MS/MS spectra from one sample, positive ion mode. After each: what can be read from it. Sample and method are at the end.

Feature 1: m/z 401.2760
72.0808	234	C4H10N+
86.0964	999	C5H12N+
185.1648	755	C10H21N2O+
189.1232	311	C8H17N2O3+
213.1595	304	C11H21N2O2+
ID: C19H37N4O5+; most likely C19H36N4O5 as [M+H]+. No structure assigned. Class: Polypeptides. Estimated probability 0.99. tR 193 s.

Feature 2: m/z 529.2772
70.0652	904	C4H8N+
71.0686	57
86.0964	144	C5H12N+
143.1180	118	C7H15N2O+
148.0606	44	C5H10NO4+
159.0918	228	C10H11N2+
170.0602	74	C11H8NO+
183.1492	999	C10H19N2O+
184.1527	155
211.1440	559	C11H19N2O2+
212.1473	110
261.1443	225	C11H21N2O5+
268.1653	52	C13H22N3O3+
285.0864	55	C15H13N2O4+
302.1135	215	C15H16N3O4+
319.1395	41	C15H19N4O4+
358.1970	195	C16H28N3O6+
359.1999	70
ID: C26H37N6O6+; most likely C26H36N6O6 as [M+H]+. No structure assigned. Class: Polypeptides. Estimated probability 0.99. tR 194 s.
Candidates for C26H36N6O6 [M+H]+, with the chance of each: 14% CCC(C)C(NC(=O)C1CCCN1)C(=O)NC(Cc1c[nH]c2ccccc12)C(=O)NC(CC(N)=O)C(=O)O (in silico); 4% CC(C)CC(NC(=O)C1CCCN1)C(=O)NC(Cc1c[nH]c2ccccc12)C(=O)NC(CC(N)=O)C(=O)O (in silico); 82% other

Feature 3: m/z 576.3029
70.0652	910	C4H8N+
86.0964	356	C5H12N+
98.0601	54	C5H8NO+
120.0808	402	C8H10N+
126.0550	70	C6H8NO2+
141.1023	312	C7H13N2O+
148.0604	195	C5H10NO4+
169.0972	999	C8H13N2O2+
183.1493	307	C10H19N2O+
191.1177	203	C11H15N2O+
211.1439	490	C11H19N2O2+
219.1129	167	C12H15N2O2+
282.1808	218	C14H24N3O3+
288.1696	46	C16H22N3O2+
295.1286	779	C14H19N2O5+
296.1317	54
316.1654	352	C17H22N3O3+
366.1649	52	C17H24N3O6+
401.2534	79
463.2182	319	C22H31N4O7+
ID: C28H42N5O8+; most likely C28H41N5O8 as [M+H]+. No structure assigned. Estimated probability 1.00. tR 195 s.
Candidates for C28H41N5O8 [M+H]+, with the chance of each: 21% CCC(C)C(N)C(=O)N1CCCC1C(=O)NC(C)C(=O)NC(Cc1ccccc1)C(=O)NC(CCC(=O)O)C(=O)O (in silico); 79% other

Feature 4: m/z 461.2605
74.0601	55	C3H8NO+
86.0964	999	C5H12N+
87.0998	49
101.0709	87	C4H9N2O+
132.1020	107	C6H14NO2+
173.1288	43	C8H17N2O2+
187.1441	985	C9H19N2O2+
199.0713	110	C8H11N2O4+
201.1233	95	C9H17N2O3+
215.1389	85	C10H19N2O3+
217.0813	54	C8H13N2O5+
229.1180	50	C10H17N2O4+
247.1288	79	C10H19N2O5+
ID: The ion is C20H37N4O8+. Class: Polypeptides. Estimated probability 1.00. tR 195 s.

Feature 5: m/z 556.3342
70.0652	574	C4H8N+
72.0808	55	C4H10N+
86.0964	526	C5H12N+
185.1648	314	C10H21N2O+
213.1595	387	C11H21N2O2+
215.1389	295	C10H19N2O3+
216.1423	56
231.0974	999	C9H15N2O5+
270.1808	75	C13H24N3O3+
344.1817	41	C15H26N3O6+
ID: C26H46N5O8+; most likely C26H45N5O8 as [M+H]+. No structure assigned. Class: Polypeptides. Estimated probability 0.94. tR 198 s.

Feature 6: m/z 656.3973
70.0653	222	C4H8N+
72.0809	58	C4H10N+
86.0964	750	C5H12N+
131.1181	170	C6H15N2O+
198.0872	120	C8H12N3O3+
216.0981	53	C8H14N3O4+
225.1236	101	C11H17N2O3+
229.1546	573	C11H21N2O3+
242.1497	559	C11H20N3O3+
294.1456	48
297.1555	67	C13H21N4O4+
311.1711	999	C14H23N4O4+
329.1817	347	C14H25N4O5+
382.2432	59	C17H36NO8+
410.2383	72	C18H36NO9+
ID: C30H54N7O9+; most likely C30H53N7O9 as [M+H]+. No structure assigned. Estimated probability 0.99. tR 200 s.

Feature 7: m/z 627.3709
70.0652	999	C4H8N+
72.0808	42	C4H10N+
86.0964	521	C5H12N+
185.0920	208	C8H13N2O3+
185.1648	453	C10H21N2O+
205.0818	138	C7H13N2O5+
211.1439	40	C11H19N2O2+
213.0869	639	C9H13N2O4+
213.1595	565	C11H21N2O2+
284.1241	54	C12H18N3O5+
302.1344	974	C12H20N3O6+
303.1375	64
415.2182	46	C18H31N4O7+
ID: C29H51N6O9+; most likely C29H50N6O9 as [M+H]+. No structure assigned. Class: Polypeptides. Estimated probability 0.99. tR 200 s.

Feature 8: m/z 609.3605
70.0653	404	C4H8N+
72.0809	72	C4H10N+
86.0964	501	C5H12N+
115.0867	40	C5H11N2O+
185.0921	102	C8H13N2O3+
185.1290	65	C9H17N2O2+
185.1648	355	C10H21N2O+
213.0869	872	C9H13N2O4+
213.1596	446	C11H21N2O2+
230.1131	48	C9H16N3O4+
256.1294	61	C11H18N3O4+
284.1240	999	C12H18N3O5+
285.1257	62
300.1550	48	C13H22N3O5+
326.1704	68	C15H24N3O5+
369.2131	305	C17H29N4O5+
383.1915	49	C17H27N4O6+
397.2079	449	C18H29N4O6+
468.2828	112
496.2754	43	C23H38N5O7+
ID: C29H49N6O8+; most likely C29H48N6O8 as [M+H]+. No structure assigned. Estimated probability 0.99. tR 201 s.
Candidates for C29H48N6O8 [M+H]+, with the chance of each: 14% CCC(C)C1NC(=O)C(C)NC(=O)C(CC(=O)O)NC(=O)C2CCCN2C(=O)C(C(C)CC)NC(=O)C(C(C)C)NC1=O (in silico); 3% CCC(C)C1NC(=O)C(C(C)C)NC(=O)C(CC(C)C)NC(=O)C(C)NC(=O)C(CC(=O)O)NC(=O)C2CCCN2C1=O (in silico); 83% other

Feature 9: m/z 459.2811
86.0964	999	C5H12N+
118.0862	64	C5H12NO2+
187.1077	92	C8H15N2O3+
199.1804	482	C11H23N2O+
201.1232	41	C9H17N2O3+
227.1752	99	C12H23N2O2+
229.1182	79	C10H17N2O4+
233.1130	140	C9H17N2O5+
ID: The ion is C21H39N4O7+. Estimated probability 0.93. tR 201 s.

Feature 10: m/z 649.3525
72.0808	49	C4H10N+
86.0964	969	C5H12N+
120.0808	230	C8H10N+
127.0504	50	C5H7N2O2+
144.0771	43	C5H10N3O2+
172.0717	123	C6H10N3O3+
175.1077	87	C7H15N2O3+
176.1070	125	C11H14NO+
187.1442	105	C9H19N2O2+
215.1384	67	C10H19N2O3+
221.1284	260	C12H17N2O2+
226.1185	79	C10H16N3O3+
228.1341	97	C10H18N3O3+
231.1127	290	C13H15N2O2+
249.1230	249	C13H17N2O3+
253.0796	49	C9H14N2NaO5+
254.1126	85
255.0972	55
271.1401	87	C11H19N4O4+
272.1237	93	C11H18N3O5+
285.1555	51	C12H21N4O4+
289.1491	75
324.1157	79
339.2022	60
344.1961	64	C19H26N3O3+
445.2779	47
462.3055	118
463.2880	163
488.3210	244
560.3052	186	C26H43N5NaO7+
578.3156	999	C26H45N5NaO8+
579.3168	123
649.3522	534	C29H50N6NaO9+ precursor
ID: C29H50N6NaO9+; most likely C29H50N6O9 as [M+Na]+. No structure assigned. Class: Polypeptides. This ion alone may not settle the call. Estimated probability 0.92. tR 202 s.

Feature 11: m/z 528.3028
70.0652	421	C4H8N+
86.0964	293	C5H12N+
187.1077	999	C8H15N2O3+
201.1232	337	C9H17N2O3+
229.1181	224	C10H17N2O4+
ID: The ion is C24H42N5O8+. Estimated probability 0.94. tR 202 s.

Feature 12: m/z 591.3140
60.0447	194	C2H6NO+
70.0652	810	C4H8N+
83.0603	69	C4H7N2+
84.0444	40	C4H6NO+
86.0965	52	C5H12N+
101.0709	55	C4H9N2O+
120.0808	56	C8H10N+
129.0659	100	C5H9N2O2+
157.0972	307	C7H13N2O2+
166.0864	101	C9H12NO2+
185.0921	305	C8H13N2O3+
196.1445	339	C10H18N3O+
197.1285	233	C10H17N2O2+
214.1549	377	C10H20N3O2+
224.1393	154	C11H18N3O2+
225.1232	141	C11H17N2O3+
242.1499	156	C11H20N3O3+
263.1389	999	C14H19N2O3+
264.1421	65
311.1710	230	C14H23N4O4+
312.1541	127	C12H20N6O4+•
329.1818	87	C14H25N4O5+
350.1708	178	C17H24N3O5+
ID: C28H43N6O8+; most likely C28H42N6O8 as [M+H]+. No structure assigned. Class: Polypeptides. Estimated probability 1.00. tR 202 s.

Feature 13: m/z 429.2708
70.0653	702	C4H8N+
86.0964	83	C5H12N+
173.1285	258	C8H17N2O2+
183.1490	45	C10H19N2O+
229.1546	999	C11H21N2O3+
ID: C20H37N4O6+; most likely C20H36N4O6 as [M+H]+. No structure assigned. Estimated probability 0.98. tR 203 s.
Candidates for C20H36N4O6 [M+H]+, with the chance of each: 9% CCC(C)C(NC(=O)C1CCCN1C(=O)C(NC(=O)C(N)C(C)O)C(C)C)C(=O)O (in silico); 3% CC(C)CC(NC(=O)C1CCCN1C(=O)C(NC(=O)C(N)C(C)O)C(C)C)C(=O)O (in silico); 88% other

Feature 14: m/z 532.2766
70.0652	90	C4H8N+
72.0808	679	C4H10N+
86.0964	169	C5H12N+
102.0550	70	C4H8NO2+
130.0652	360	C9H8N+
132.0809	65	C9H10N+
136.0757	44	C8H10NO+
159.0915	70	C10H11N2+
171.1491	999	C9H19N2O+
188.0704	305	C11H10NO2+
199.1440	544	C10H19N2O2+
201.1226	87	C9H17N2O3+
205.0970	335	C11H13N2O2+
215.1377	45
229.1182	116	C10H17N2O4+
270.1234	372	C15H16N3O2+
280.1084	53	C16H14N3O2+
298.1180	103	C16H16N3O3+
316.1289	676	C16H18N3O4+
ID: C26H38N5O7+; most likely C26H37N5O7 as [M+H]+. No structure assigned. Class: Polypeptides. Estimated probability 0.98. tR 204 s.
Candidates for C26H37N5O7 [M+H]+, with the chance of each: 19% CC(C)C(N)C(=O)NC(C(=O)NC(CCC(=O)O)C(=O)NC(Cc1c[nH]c2ccccc12)C(=O)O)C(C)C (in silico); 81% other

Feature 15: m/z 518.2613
86.0964	883	C5H12N+
90.0550	96	C3H8NO2+
130.0651	674	C9H8N+
132.0808	62	C9H10N+
159.0917	604	C10H11N2+
170.0600	448	C11H8NO+
187.0867	72	C11H11N2O+
197.1283	117	C10H17N2O2+
198.1279	114	C14H16N+
203.1390	260	C9H19N2O3+
215.1387	123	C10H19N2O3+
216.1018	999	C13H14NO2+
217.1058	52
225.1025	264	C14H13N2O+
225.1237	51	C11H17N2O3+
243.1126	127	C14H15N2O2+
253.0970	156	C15H13N2O2+
270.1226	69
271.1071	249	C15H15N2O3+
288.1339	456	C15H18N3O3+
289.1400	45
299.1024	386	C16H15N2O4+
316.1290	626	C16H18N3O4+
317.1346	51
ID: C25H36N5O7+; most likely C25H35N5O7 as [M+H]+. No structure assigned. Class: Polypeptides. Estimated probability 0.98. tR 204 s.
Candidates for C25H35N5O7 [M+H]+, with the chance of each: 7% CC(C)CC(NC(=O)C(CCC(=O)O)NC(=O)C(N)Cc1c[nH]c2ccccc12)C(=O)NC(C)C(=O)O (in silico); 3% CCC(C)C(NC(=O)C(CCC(=O)O)NC(=O)C(N)Cc1c[nH]c2ccccc12)C(=O)NC(C)C(=O)O (in silico); 90% other

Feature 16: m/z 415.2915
70.0652	127	C4H8N+
72.0808	204	C4H10N+
86.0964	999	C5H12N+
132.1019	158	C6H14NO2+
157.1334	140	C8H17N2O+
171.1130	54	C8H15N2O2+
185.1295	54
185.1648	534	C10H21N2O+
189.1233	79	C8H17N2O3+
199.1804	251	C11H23N2O+
203.1389	189	C9H19N2O3+
213.1597	260	C11H21N2O2+
227.1757	73	C12H23N2O2+
ID: C20H39N4O5+; most likely C20H38N4O5 as [M+H]+. No structure assigned. Estimated probability 0.94. tR 205 s.

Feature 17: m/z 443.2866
70.0652	600	C4H8N+
183.1493	44	C10H19N2O+
187.1441	288	C9H19N2O2+
229.1545	999	C11H21N2O3+
230.1579	40
ID: C21H39N4O6+; most likely C21H38N4O6 as [M+H]+. No structure assigned. Estimated probability 0.99. tR 205 s.

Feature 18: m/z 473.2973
86.0964	999	C5H12N+
185.1647	43	C10H21N2O+
199.1804	451	C11H23N2O+
227.1753	226	C12H23N2O2+
243.1338	58	C11H19N2O4+
247.1286	146	C10H19N2O5+
ID: The ion is C22H41N4O7+. Estimated probability 0.99. tR 205 s.

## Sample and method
Study organism: Mammalia
Acquired on: Q Exactive
Sample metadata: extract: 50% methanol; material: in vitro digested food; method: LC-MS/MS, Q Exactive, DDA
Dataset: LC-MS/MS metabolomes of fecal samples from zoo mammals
Keywords: Feces
